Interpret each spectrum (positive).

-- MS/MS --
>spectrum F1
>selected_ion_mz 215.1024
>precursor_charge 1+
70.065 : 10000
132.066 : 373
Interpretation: Composition C9H15N2O4+; not identified further. Class: Carboxylic acids and derivatives. Estimated probability 0.96. Retention 0.4 min. Collision energy 50.
Annotated peaks: 70.065 = C4H8N+

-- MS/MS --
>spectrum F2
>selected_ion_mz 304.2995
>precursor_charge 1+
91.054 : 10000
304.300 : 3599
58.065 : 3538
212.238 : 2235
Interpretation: [M]+ of C21H38N: Benzododecinium, CCCCCCCCCCCC[N+](C)(C)Cc1ccccc1, or an isomer much like it. Class: Benzene and substituted derivatives. Estimated probability 0.97. Retention 0.4 min. Collision energy 50.
Annotated peaks: 58.065 = C3H8N+; 91.054 = C7H7+; 212.238 = C14H30N+ (C7H8 lost); 304.300 = C21H38N+ (precursor)
Possible structures for C21H38N [M]+ (probability): Benzododecinium, CCCCCCCCCCCC[N+](C)(C)Cc1ccccc1, p=97%; none of these, p=3%

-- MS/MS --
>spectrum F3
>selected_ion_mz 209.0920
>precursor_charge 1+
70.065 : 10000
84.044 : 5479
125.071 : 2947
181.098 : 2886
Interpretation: Composition C10H13N2O3+; not identified further. Class: Carboxylic acids and derivatives. Estimated probability 1.00. Retention 0.4 min. Collision energy 50.
Annotated peaks: 70.065 = C4H8N+; 84.044 = C4H6NO+; 125.071 = C6H9N2O+ (C4H4O2 lost); 181.098 = C9H13N2O2+ (CO lost)
Possible structures (probability): 1,7-diazatricyclo[7.3.0.03,7]dodecane-2,6,8-trione, O=C1C2CCC(=O)N2C(=O)C2CCCN12 as [M+H]+, p=21%; Cyclo(Pro-Glu), O=C(O)CCC1NC(=O)C2CCCN2C1=O as [M+H-H2O]+, p=10%; PyroGlu-Pro, O=C1CCC(C(=O)N2CCCC2C(=O)O)N1 as [M+H-H2O]+, p=6%; none of these, p=63%

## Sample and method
Organism or sample type: Escherichia coli
Mass spectrometer: Thermo Orbitrap Exploris 240
Time: 4 h
Strain: clinical isolate
Material: culture supernatant
Dose: 4x MIC
Title: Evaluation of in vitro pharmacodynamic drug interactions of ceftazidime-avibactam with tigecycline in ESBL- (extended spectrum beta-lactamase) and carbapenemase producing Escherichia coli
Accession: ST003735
